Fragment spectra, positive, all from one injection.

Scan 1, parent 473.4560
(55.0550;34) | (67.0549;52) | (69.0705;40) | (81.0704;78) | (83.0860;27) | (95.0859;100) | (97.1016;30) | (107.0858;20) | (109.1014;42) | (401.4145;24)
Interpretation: C29H61O4+; most likely C29H60O4 as [M+H]+. No structure assigned. (p = 0.93). CE 27.5.
Annotated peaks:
m/z 401.4145 C29H53+ (H8O4 lost)
m/z 109.1014 C8H13+
m/z 107.0858 C8H11+
m/z 97.1016 C7H13+
m/z 95.0859 C7H11+
m/z 83.0860 C6H11+
m/z 81.0704 C6H9+
m/z 69.0705 C5H9+
m/z 67.0549 C5H7+
m/z 55.0550 C4H7+

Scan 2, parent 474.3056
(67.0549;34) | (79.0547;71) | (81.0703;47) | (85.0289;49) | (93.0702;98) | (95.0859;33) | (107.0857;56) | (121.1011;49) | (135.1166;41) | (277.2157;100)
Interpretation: C24H44NO8+; most likely C24H40O8 as [M+NH4]+. No structure assigned. (p = 0.94). CE 27.5.
Annotated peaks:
m/z 277.2157 C18H29O2+
m/z 135.1166 C10H15+
m/z 121.1011 C9H13+
m/z 107.0857 C8H11+
m/z 95.0859 C7H11+
m/z 93.0702 C7H9+
m/z 85.0289 C4H5O2+
m/z 81.0703 C6H9+
m/z 79.0547 C6H7+
m/z 67.0549 C5H7+

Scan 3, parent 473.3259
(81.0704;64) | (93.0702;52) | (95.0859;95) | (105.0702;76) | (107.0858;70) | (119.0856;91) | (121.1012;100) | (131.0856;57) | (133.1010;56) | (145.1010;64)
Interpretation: C29H45O5+; most likely C29H44O5 as [M+H]+. No structure assigned. (p = 0.88). CE 27.5.
Annotated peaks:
m/z 145.1010 C11H13+
m/z 133.1010 C10H13+
m/z 131.0856 C10H11+
m/z 121.1012 C9H13+
m/z 119.0856 C9H11+
m/z 107.0858 C8H11+
m/z 105.0702 C8H9+
m/z 95.0859 C7H11+
m/z 93.0702 C7H9+
m/z 81.0704 C6H9+

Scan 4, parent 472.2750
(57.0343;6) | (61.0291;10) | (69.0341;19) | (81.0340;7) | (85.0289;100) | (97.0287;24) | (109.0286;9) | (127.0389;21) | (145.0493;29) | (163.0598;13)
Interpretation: C20H42NO11+; most likely C20H38O11 as [M+NH4]+. No structure assigned. Likely class: Fatty Acyls. (p = 0.97). CE 27.5.
Chance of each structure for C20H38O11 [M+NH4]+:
CCCCCCCCOC1OC(CO)C(OC2OC(CO)C(O)C(O)C2O)C(O)C1O (18%)
none of these (82%)
Annotated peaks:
m/z 163.0598 C6H11O5+
m/z 145.0493 C6H9O4+
m/z 127.0389 C6H7O3+
m/z 109.0286 C6H5O2+
m/z 97.0287 C5H5O2+
m/z 85.0289 C4H5O2+
m/z 81.0340 C5H5O+
m/z 69.0341 C4H5O+
m/z 61.0291 C2H5O2+
m/z 57.0343 C3H5O+

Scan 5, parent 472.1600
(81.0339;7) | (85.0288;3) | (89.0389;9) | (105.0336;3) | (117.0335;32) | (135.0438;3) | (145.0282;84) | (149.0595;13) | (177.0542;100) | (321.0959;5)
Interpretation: Composition C24H26NO9+; not identified further. (p = 1.00). CE 27.5.
Annotated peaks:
m/z 177.0542 C10H9O3+
m/z 149.0595 C9H9O2+
m/z 145.0282 C9H5O2+
m/z 117.0335 C8H5O+
m/z 89.0389 C7H5+
m/z 81.0339 C5H5O+

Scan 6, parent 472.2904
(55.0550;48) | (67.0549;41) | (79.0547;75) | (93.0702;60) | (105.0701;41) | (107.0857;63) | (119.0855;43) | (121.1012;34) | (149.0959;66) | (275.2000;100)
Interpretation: C24H42NO8+; most likely C24H38O8 as [M+NH4]+. No structure assigned. (p = 0.96). CE 27.5.
Annotated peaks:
m/z 275.2000 C18H27O2+
m/z 149.0959 C10H13O+
m/z 121.1012 C9H13+
m/z 119.0855 C9H11+
m/z 107.0857 C8H11+
m/z 105.0701 C8H9+
m/z 93.0702 C7H9+
m/z 79.0547 C6H7+
m/z 67.0549 C5H7+
m/z 55.0550 C4H7+

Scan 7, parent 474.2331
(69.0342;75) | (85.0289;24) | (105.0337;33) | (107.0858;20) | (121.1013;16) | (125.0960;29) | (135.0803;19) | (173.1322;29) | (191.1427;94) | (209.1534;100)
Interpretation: C22H36NO10+; most likely C22H32O10 as [M+NH4]+. No structure assigned. (p = 0.97). CE 27.5.
Annotated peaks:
m/z 209.1534 C13H21O2+
m/z 191.1427 C13H19O+
m/z 173.1322 C13H17+
m/z 135.0803 C9H11O+
m/z 125.0960 C8H13O+
m/z 121.1013 C9H13+
m/z 107.0858 C8H11+
m/z 105.0337 C7H5O+
m/z 85.0289 C4H5O2+
m/z 69.0342 C4H5O+

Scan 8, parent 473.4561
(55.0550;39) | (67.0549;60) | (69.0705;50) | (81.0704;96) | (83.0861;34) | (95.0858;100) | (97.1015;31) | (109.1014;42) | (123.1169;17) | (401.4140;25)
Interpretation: C29H61O4+; most likely C29H60O4 as [M+H]+. No structure assigned. Likely class: Fatty Acyls. (p = 0.95). CE 27.5.
Annotated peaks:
m/z 401.4140 C29H53+ (H8O4 lost)
m/z 123.1169 C9H15+
m/z 109.1014 C8H13+
m/z 97.1015 C7H13+
m/z 95.0858 C7H11+
m/z 83.0861 C6H11+
m/z 81.0704 C6H9+
m/z 69.0705 C5H9+
m/z 67.0549 C5H7+
m/z 55.0550 C4H7+

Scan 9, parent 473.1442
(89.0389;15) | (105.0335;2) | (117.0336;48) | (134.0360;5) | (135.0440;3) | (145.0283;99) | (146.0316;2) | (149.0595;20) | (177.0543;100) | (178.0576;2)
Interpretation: Composition C24H25O10+; not identified further. (p = 0.96). CE 27.5.
Annotated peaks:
m/z 177.0543 C10H9O3+
m/z 149.0595 C9H9O2+
m/z 145.0283 C9H5O2+
m/z 117.0336 C8H5O+
m/z 89.0389 C7H5+

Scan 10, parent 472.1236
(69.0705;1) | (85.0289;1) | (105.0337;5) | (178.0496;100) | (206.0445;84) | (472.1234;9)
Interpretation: Composition C23H22NO10+; not identified further. (p = 0.91). CE 27.5.
Annotated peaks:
m/z 472.1234 C23H22NO10+ precursor
m/z 206.0445 C10H8NO4+
m/z 178.0496 C9H8NO3+
m/z 105.0337 C7H5O+

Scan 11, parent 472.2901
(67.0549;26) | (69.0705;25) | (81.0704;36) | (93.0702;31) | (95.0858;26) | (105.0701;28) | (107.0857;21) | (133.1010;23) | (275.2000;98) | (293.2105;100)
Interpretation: C24H42NO8+; most likely C24H38O8 as [M+NH4]+. No structure assigned. (p = 0.99). CE 27.5.
Annotated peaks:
m/z 293.2105 C18H29O3+
m/z 275.2000 C18H27O2+
m/z 133.1010 C10H13+
m/z 107.0857 C8H11+
m/z 105.0701 C8H9+
m/z 95.0858 C7H11+
m/z 93.0702 C7H9+
m/z 81.0704 C6H9+
m/z 69.0705 C5H9+
m/z 67.0549 C5H7+

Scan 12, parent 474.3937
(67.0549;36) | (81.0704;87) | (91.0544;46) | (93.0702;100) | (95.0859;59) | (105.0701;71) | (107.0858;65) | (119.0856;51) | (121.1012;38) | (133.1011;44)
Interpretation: Composition C30H52NO3+; not identified further. (p = 1.00). CE 27.5.
Annotated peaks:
m/z 133.1011 C10H13+
m/z 121.1012 C9H13+
m/z 119.0856 C9H11+
m/z 107.0858 C8H11+
m/z 105.0701 C8H9+
m/z 95.0859 C7H11+
m/z 93.0702 C7H9+
m/z 91.0544 C7H7+
m/z 81.0704 C6H9+
m/z 67.0549 C5H7+

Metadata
Species named by the depositors: Prunus persica
MS platform: Q Exactive
Dataset: Reference metabolome of Prunus persica, several tissues, redundant spectra removed
